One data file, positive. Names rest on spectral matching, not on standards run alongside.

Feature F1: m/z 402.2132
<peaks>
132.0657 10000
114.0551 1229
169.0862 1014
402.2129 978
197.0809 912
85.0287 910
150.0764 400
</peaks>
Best ion formula, uncertain: C19H32NO8+. This ion alone may not settle the call. Confidence 0.65. tR 4.0 min.
Peak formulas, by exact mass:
85.0287: C4H5O2+
114.0551: C5H8NO2+
132.0657: C5H10NO3+
150.0764: C5H12NO4+
169.0862: C9H13O3+
197.0809: C10H13O4+
402.2129: C19H32NO8+ (precursor)

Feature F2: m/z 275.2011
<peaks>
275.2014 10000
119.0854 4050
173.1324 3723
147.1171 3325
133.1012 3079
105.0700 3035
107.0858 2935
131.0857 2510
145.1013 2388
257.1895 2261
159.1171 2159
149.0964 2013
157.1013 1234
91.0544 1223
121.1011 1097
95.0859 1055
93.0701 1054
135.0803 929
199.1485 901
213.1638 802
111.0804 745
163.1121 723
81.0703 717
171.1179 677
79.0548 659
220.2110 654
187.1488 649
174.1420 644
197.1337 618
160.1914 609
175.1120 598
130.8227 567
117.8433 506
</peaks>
The ion is C18H27O2+. Class: Fatty Acyls. Confidence 1.00. tR 4.6 min.
Peak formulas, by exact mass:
79.0548: C6H7+
81.0703: C6H9+
91.0544: C7H7+
93.0701: C7H9+
95.0859: C7H11+
105.0700: C8H9+
107.0858: C8H11+
111.0804: C7H11O+
119.0854: C9H11+
121.1011: C9H13+
131.0857: C10H11+
133.1012: C10H13+
135.0803: C9H11O+
145.1013: C11H13+
147.1171: C11H15+
149.0964: C10H13O+
157.1013: C12H13+
159.1171: C12H15+
163.1121: C11H15O+
171.1179: C13H15+
173.1324: C13H17+
175.1120: C12H15O+
187.1488: C14H19+ (C4H8O2 lost)
199.1485: C15H19+ (C3H8O2 lost)
213.1638: C16H21+ (C2H6O2 lost)
257.1895: C18H25O+ (H2O lost)
275.2014: C18H27O2+ (precursor)

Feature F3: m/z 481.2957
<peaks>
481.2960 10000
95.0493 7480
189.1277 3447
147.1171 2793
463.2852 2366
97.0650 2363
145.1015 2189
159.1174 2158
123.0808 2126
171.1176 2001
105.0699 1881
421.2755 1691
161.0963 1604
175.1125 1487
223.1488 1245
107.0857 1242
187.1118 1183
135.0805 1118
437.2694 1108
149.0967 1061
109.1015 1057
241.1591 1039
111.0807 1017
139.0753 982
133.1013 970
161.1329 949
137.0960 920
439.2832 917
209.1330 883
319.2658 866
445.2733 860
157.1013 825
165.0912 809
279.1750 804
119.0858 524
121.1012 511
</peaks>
The ion is C30H41O5+. Class: Steroids and steroid derivatives. Confidence 1.00. tR 4.4 min.
Peak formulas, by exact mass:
95.0493: C6H7O+
97.0650: C6H9O+
105.0699: C8H9+
107.0857: C8H11+
109.1015: C8H13+
111.0807: C7H11O+
119.0858: C9H11+
121.1012: C9H13+
123.0808: C8H11O+
133.1013: C10H13+
135.0805: C9H11O+
137.0960: C9H13O+
139.0753: C8H11O2+
145.1015: C11H13+
147.1171: C11H15+
149.0967: C10H13O+
157.1013: C12H13+
159.1174: C12H15+
161.0963: C11H13O+
161.1329: C12H17+
165.0912: C10H13O2+
171.1176: C13H15+
175.1125: C12H15O+
187.1118: C13H15O+
189.1277: C13H17O+
209.1330: C16H17+
223.1488: C17H19+
241.1591: C17H21O+
279.1750: C20H23O+
421.2755: C28H37O3+ (C2H4O2 lost)
437.2694: C28H37O4+ (C2H4O lost)
439.2832: C28H39O4+ (C2H2O lost)
445.2733: C30H37O3+ (2 H2O lost)
463.2852: C30H39O4+ (H2O lost)
481.2960: C30H41O5+ (precursor)

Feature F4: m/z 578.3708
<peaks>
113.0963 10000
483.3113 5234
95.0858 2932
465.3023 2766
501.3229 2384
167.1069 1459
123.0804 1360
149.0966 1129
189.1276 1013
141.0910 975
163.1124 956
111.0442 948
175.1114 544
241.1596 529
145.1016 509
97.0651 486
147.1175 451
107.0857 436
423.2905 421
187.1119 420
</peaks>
Level 3: C32H48O8 | [M+NH4]+ | Dihydrocucurbitacin b or isomer | CC(=O)OC(C)(C)CCC(=O)C(C)(O)C1C(O)CC2(C)C3CC=C4C(CC(O)C(=O)C4(C)C)C3(C)C(=O)CC12C. Belongs to Lipids and lipid-like molecules > Steroids and steroid derivatives. tR 4.5 min.
Peak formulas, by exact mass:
95.0858: C7H11+
97.0651: C6H9O+
107.0857: C8H11+
111.0442: C6H7O2+
113.0963: C7H13O+
123.0804: C8H11O+
141.0910: C8H13O2+
145.1016: C11H13+
147.1175: C11H15+
149.0966: C10H13O+
163.1124: C11H15O+
167.1069: C10H15O2+
175.1114: C12H15O+
187.1119: C13H15O+
189.1276: C13H17O+
465.3023: C30H41O4+
483.3113: C30H43O5+ (C2H9NO3 lost)
501.3229: C30H45O6+ (C2H7NO2 lost)

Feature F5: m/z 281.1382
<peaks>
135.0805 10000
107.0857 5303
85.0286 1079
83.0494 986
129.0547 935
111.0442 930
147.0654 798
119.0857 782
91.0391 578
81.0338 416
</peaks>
The ion is C15H21O5+. Confidence 0.99. tR 4.8 min.
Peak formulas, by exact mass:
81.0338: C5H5O+
83.0494: C5H7O+
85.0286: C4H5O2+
91.0391: C3H7O3+
107.0857: C8H11+
111.0442: C6H7O2+
119.0857: C9H11+
129.0547: C6H9O3+
135.0805: C9H11O+
147.0654: C6H11O4+
Possible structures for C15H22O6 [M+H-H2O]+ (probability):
Cc1ccc(C2OC(CO)C(O)C(C(O)CO)O2)cc1C 9%
Cc1ccc(C2OCC(O)C(C(O)C(O)CO)O2)c(C)c1 5%
other 86%

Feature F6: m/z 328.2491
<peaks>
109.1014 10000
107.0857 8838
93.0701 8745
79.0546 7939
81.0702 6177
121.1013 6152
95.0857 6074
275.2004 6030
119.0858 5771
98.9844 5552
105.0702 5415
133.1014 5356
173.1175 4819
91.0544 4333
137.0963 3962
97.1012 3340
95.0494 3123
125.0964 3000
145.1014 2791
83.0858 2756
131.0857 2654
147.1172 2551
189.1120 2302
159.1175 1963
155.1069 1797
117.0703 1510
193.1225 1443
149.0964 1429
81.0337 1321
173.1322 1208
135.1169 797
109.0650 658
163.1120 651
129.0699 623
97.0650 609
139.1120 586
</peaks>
C18H34NO4+; most likely C18H30O4 as [M+NH4]+. No structure assigned. Confidence 0.95. tR 4.6 min.
Peak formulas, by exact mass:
79.0546: C6H7+
81.0337: C5H5O+
81.0702: C6H9+
83.0858: C6H11+
91.0544: C7H7+
93.0701: C7H9+
95.0494: C6H7O+
95.0857: C7H11+
97.0650: C6H9O+
97.1012: C7H13+
105.0702: C8H9+
107.0857: C8H11+
109.0650: C7H9O+
109.1014: C8H13+
117.0703: C9H9+
119.0858: C9H11+
121.1013: C9H13+
125.0964: C8H13O+
129.0699: C10H9+
131.0857: C10H11+
133.1014: C10H13+
135.1169: C10H15+
137.0963: C9H13O+
139.1120: C9H15O+
145.1014: C11H13+
147.1172: C11H15+
149.0964: C10H13O+
155.1069: C9H15O2+
159.1175: C12H15+
163.1120: C11H15O+
173.1175: C9H17O3+
173.1322: C13H17+
189.1120: C9H17O4+
275.2004: C18H27O2+ (2 H2O + NH3 lost)

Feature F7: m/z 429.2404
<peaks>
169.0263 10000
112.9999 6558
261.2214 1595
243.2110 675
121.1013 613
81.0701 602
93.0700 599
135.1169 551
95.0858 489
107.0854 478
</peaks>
The ion is C22H38O6P+. This ion alone may not settle the call. Confidence 0.95. tR 5.0 min.
Peak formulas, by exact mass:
81.0701: C6H9+
93.0700: C7H9+
95.0858: C7H11+
107.0854: C8H11+
112.9999: CH6O4P+
121.1013: C9H13+
135.1169: C10H15+
169.0263: C4H10O5P+
243.2110: C18H27+
261.2214: C18H29O+

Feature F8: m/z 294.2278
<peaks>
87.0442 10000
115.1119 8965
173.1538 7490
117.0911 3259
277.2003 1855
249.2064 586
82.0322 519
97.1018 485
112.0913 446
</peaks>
C14H32NO5+; most likely C14H28O5 as [M+NH4]+. No structure assigned. Confidence 0.98. tR 4.9 min.
Peak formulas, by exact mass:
87.0442: C4H7O2+
97.1018: C7H13+
115.1119: C7H15O+
117.0911: C6H13O2+
173.1538: C10H21O2+
249.2064: C13H29O4+ (CH3NO lost)
277.2003: C14H29O5+ (NH3 lost)
Possible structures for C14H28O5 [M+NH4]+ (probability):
2-[2-(2-butoxypropoxy)propoxy]propyl formate, CCCCOC(C)COC(C)COC(C)COC=O 9%
CCCCOCC(C)OCC(C)OCC(C)OC=O (in silico) 7%
CCCCOCCCOCCCOCCCOC=O (in silico) 3%
2-[2-(2-butan-2-yloxypropoxy)propoxy]propyl formate, CCC(C)OC(C)COC(C)COC(C)COC=O 3%
other 78%

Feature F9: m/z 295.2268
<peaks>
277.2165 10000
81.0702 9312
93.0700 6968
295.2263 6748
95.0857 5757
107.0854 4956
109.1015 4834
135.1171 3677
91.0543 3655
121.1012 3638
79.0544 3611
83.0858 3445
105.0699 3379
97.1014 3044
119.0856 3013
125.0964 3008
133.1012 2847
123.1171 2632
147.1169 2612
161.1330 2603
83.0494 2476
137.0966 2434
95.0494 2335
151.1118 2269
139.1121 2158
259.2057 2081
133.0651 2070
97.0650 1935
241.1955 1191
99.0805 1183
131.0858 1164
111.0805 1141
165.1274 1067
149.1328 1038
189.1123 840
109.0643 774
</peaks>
The ion is C18H31O3+. Confidence 1.00. tR 4.9 min.
Peak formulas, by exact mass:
79.0544: C6H7+
81.0702: C6H9+
83.0494: C5H7O+
83.0858: C6H11+
91.0543: C7H7+
93.0700: C7H9+
95.0494: C6H7O+
95.0857: C7H11+
97.0650: C6H9O+
97.1014: C7H13+
99.0805: C6H11O+
105.0699: C8H9+
107.0854: C8H11+
109.0643: C7H9O+
109.1015: C8H13+
111.0805: C7H11O+
119.0856: C9H11+
121.1012: C9H13+
123.1171: C9H15+
125.0964: C8H13O+
131.0858: C10H11+
133.0651: C9H9O+
133.1012: C10H13+
135.1171: C10H15+
137.0966: C9H13O+
139.1121: C9H15O+
147.1169: C11H15+
149.1328: C11H17+
151.1118: C10H15O+
161.1330: C12H17+
165.1274: C11H17O+
241.1955: C18H25+ (3 H2O lost)
259.2057: C18H27O+ (2 H2O lost)
277.2165: C18H29O2+ (H2O lost)
295.2263: C18H31O3+ (precursor)

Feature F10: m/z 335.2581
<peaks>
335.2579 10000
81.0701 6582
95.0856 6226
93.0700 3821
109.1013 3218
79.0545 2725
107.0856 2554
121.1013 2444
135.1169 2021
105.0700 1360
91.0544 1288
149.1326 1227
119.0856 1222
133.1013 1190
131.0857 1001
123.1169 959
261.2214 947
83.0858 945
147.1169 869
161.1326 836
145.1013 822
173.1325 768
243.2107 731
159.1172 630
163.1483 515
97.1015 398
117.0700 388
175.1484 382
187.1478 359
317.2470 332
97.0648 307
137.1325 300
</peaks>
The ion is C21H35O3+. Confidence 1.00. tR 5.0 min.
Peak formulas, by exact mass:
79.0545: C6H7+
81.0701: C6H9+
83.0858: C6H11+
91.0544: C7H7+
93.0700: C7H9+
95.0856: C7H11+
97.0648: C6H9O+
97.1015: C7H13+
105.0700: C8H9+
107.0856: C8H11+
109.1013: C8H13+
117.0700: C9H9+
119.0856: C9H11+
121.1013: C9H13+
123.1169: C9H15+
131.0857: C10H11+
133.1013: C10H13+
135.1169: C10H15+
137.1325: C10H17+
145.1013: C11H13+
147.1169: C11H15+
149.1326: C11H17+
159.1172: C12H15+
161.1326: C12H17+
163.1483: C12H19+
173.1325: C13H17+
175.1484: C13H19+
187.1478: C14H19+
243.2107: C18H27+ (C3H8O3 lost)
261.2214: C18H29O+ (C3H6O2 lost)
317.2470: C21H33O2+ (H2O lost)
335.2579: C21H35O3+ (precursor)

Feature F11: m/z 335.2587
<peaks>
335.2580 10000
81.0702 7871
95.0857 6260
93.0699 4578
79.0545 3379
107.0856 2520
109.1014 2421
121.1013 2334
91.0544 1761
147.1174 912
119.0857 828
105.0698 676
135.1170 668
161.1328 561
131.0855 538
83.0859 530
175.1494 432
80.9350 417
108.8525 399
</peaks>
The ion is C21H35O3+. Confidence 1.00. tR 4.6 min.
Peak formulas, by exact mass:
79.0545: C6H7+
81.0702: C6H9+
83.0859: C6H11+
91.0544: C7H7+
93.0699: C7H9+
95.0857: C7H11+
105.0698: C8H9+
107.0856: C8H11+
109.1014: C8H13+
119.0857: C9H11+
121.1013: C9H13+
131.0855: C10H11+
135.1170: C10H15+
147.1174: C11H15+
161.1328: C12H17+
335.2580: C21H35O3+ (precursor)

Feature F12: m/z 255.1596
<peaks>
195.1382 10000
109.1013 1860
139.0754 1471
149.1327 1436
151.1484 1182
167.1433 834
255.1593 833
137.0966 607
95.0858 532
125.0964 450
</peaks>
C14H23O4+; most likely C14H22O4 as [M+H]+. No structure assigned. Confidence 0.91. tR 4.1 min.
Peak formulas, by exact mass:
95.0858: C7H11+
109.1013: C8H13+
125.0964: C8H13O+
137.0966: C9H13O+
139.0754: C8H11O2+
149.1327: C11H17+
151.1484: C11H19+
167.1433: C11H19O+ (C3H4O3 lost)
195.1382: C12H19O2+ (C2H4O2 lost)
255.1593: C14H23O4+ (precursor)

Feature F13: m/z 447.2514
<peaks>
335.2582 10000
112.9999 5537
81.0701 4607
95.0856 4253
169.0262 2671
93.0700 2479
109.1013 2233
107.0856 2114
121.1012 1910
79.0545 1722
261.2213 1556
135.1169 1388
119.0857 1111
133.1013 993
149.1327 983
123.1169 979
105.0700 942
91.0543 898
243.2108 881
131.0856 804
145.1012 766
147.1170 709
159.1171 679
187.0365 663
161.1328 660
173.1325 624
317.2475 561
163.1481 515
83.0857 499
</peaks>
C22H40O7P+; most likely C22H39O7P as [M+H]+. No structure assigned. Class: Glycerophospholipids. Confidence 0.98. tR 5.0 min.
Peak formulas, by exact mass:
79.0545: C6H7+
81.0701: C6H9+
83.0857: C6H11+
91.0543: C7H7+
93.0700: C7H9+
95.0856: C7H11+
105.0700: C8H9+
107.0856: C8H11+
109.1013: C8H13+
112.9999: CH6O4P+
119.0857: C9H11+
121.1012: C9H13+
123.1169: C9H15+
131.0856: C10H11+
133.1013: C10H13+
135.1169: C10H15+
145.1012: C11H13+
147.1170: C11H15+
149.1327: C11H17+
159.1171: C12H15+
161.1328: C12H17+
163.1481: C12H19+
169.0262: C4H10O5P+
173.1325: C13H17+
187.0365: C4H12O6P+
243.2108: C18H27+
261.2213: C18H29O+
317.2475: C21H33O2+
335.2582: C21H35O3+
Possible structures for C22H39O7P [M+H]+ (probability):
CCC=CCC=CCC=CCCCCCCCC(=O)OCC(O)COP(=O)(O)OC (in silico) 11%
CCC=CCC=CCC=CCCCCCCCC(=O)OC(CO)COP(=O)(O)OC (in silico) 4%
other 85%

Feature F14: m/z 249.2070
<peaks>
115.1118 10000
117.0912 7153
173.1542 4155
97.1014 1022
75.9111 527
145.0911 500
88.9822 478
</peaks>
C13H29O4+; most likely C13H28O4 as [M+H]+. No structure assigned. Class: Organooxygen compounds. Confidence 0.98. tR 3.9 min.
Peak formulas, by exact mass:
97.1014: C7H13+
115.1118: C7H15O+
117.0912: C6H13O2+
173.1542: C10H21O2+ (C3H8O2 lost)
Possible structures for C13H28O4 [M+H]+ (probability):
Tri(propylene glycol) butyl ether, CCCCOCC(C)OCC(C)OCC(C)O 30%
2-[2-(2-butoxypropoxy)propoxy]propan-1-ol, CCCCOC(C)COC(C)COC(C)CO 8%
1-[1-(2-butoxypropoxy)propan-2-yloxy]propan-2-ol, CCCCOC(C)COCC(C)OCC(C)O 4%
other 58%

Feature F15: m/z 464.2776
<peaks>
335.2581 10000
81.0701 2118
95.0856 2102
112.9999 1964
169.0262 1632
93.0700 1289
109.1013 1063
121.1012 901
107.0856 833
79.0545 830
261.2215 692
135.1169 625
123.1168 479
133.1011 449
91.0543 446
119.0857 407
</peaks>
The ion is C22H43NO7P+. Class: Glycerophospholipids. Confidence 1.00. tR 5.0 min.
Peak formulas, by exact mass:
79.0545: C6H7+
81.0701: C6H9+
91.0543: C7H7+
93.0700: C7H9+
95.0856: C7H11+
107.0856: C8H11+
109.1013: C8H13+
112.9999: CH6O4P+
119.0857: C9H11+
121.1012: C9H13+
123.1168: C9H15+
133.1011: C10H13+
135.1169: C10H15+
169.0262: C4H10O5P+
261.2215: C18H29O+
335.2581: C21H35O3+

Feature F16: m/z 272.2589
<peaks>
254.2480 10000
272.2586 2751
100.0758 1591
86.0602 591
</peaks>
C16H34NO2+; most likely C16H33NO2 as [M+H]+. No structure assigned. Confidence 0.81. tR 4.6 min.
Peak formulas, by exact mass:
86.0602: C4H8NO+
100.0758: C5H10NO+
254.2480: C16H32NO+ (H2O lost)
272.2586: C16H34NO2+ (precursor)
Possible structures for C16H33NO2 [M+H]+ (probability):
CCCCCCCCCCCCN1CCOC(O)C1 (in silico) 11%
other 89%

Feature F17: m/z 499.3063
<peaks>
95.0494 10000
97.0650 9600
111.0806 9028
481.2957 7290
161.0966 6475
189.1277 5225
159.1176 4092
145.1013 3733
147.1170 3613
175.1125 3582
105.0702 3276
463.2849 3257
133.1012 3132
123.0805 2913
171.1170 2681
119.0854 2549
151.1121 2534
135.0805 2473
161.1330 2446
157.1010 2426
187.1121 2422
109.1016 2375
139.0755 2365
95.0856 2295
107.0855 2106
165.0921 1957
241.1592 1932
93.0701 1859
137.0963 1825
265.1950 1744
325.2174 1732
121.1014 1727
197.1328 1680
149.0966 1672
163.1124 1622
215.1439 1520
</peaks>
The ion is C30H43O6+. Confidence 1.00. tR 4.4 min.
Peak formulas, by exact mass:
93.0701: C7H9+
95.0494: C6H7O+
95.0856: C7H11+
97.0650: C6H9O+
105.0702: C8H9+
107.0855: C8H11+
109.1016: C8H13+
111.0806: C7H11O+
119.0854: C9H11+
121.1014: C9H13+
123.0805: C8H11O+
133.1012: C10H13+
135.0805: C9H11O+
137.0963: C9H13O+
139.0755: C8H11O2+
145.1013: C11H13+
147.1170: C11H15+
149.0966: C10H13O+
151.1121: C10H15O+
157.1010: C12H13+
159.1176: C12H15+
161.0966: C11H13O+
161.1330: C12H17+
163.1124: C11H15O+
165.0921: C10H13O2+
171.1170: C13H15+
175.1125: C12H15O+
187.1121: C13H15O+
189.1277: C13H17O+
197.1328: C15H17+
215.1439: C15H19O+
241.1592: C17H21O+
265.1950: C20H25+
325.2174: C22H29O2+
463.2849: C30H39O4+ (2 H2O lost)
481.2957: C30H41O5+ (H2O lost)

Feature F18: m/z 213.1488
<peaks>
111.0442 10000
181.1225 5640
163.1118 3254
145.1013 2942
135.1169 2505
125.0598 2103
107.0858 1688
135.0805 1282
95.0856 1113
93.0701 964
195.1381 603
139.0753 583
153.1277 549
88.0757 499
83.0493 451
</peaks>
The ion is C12H21O3+. Confidence 1.00. tR 4.9 min.
Peak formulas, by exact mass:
83.0493: C5H7O+
93.0701: C7H9+
95.0856: C7H11+
107.0858: C8H11+
111.0442: C6H7O2+
125.0598: C7H9O2+ (C5H12O lost)
135.0805: C9H11O+ (C3H10O2 lost)
135.1169: C10H15+ (C2H6O3 lost)
139.0753: C8H11O2+ (C4H10O lost)
145.1013: C11H13+ (CH8O3 lost)
153.1277: C10H17O+ (C2H4O2 lost)
163.1118: C11H15O+ (CH6O2 lost)
181.1225: C11H17O2+ (CH4O lost)
195.1381: C12H19O2+ (H2O lost)

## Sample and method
Species: Cucumis melo
MS platform: Q Exactive
This injection: material: stem 1; treatment: Pseudomonas 1606 and 3610 together
Study: bacterized plants
Accession: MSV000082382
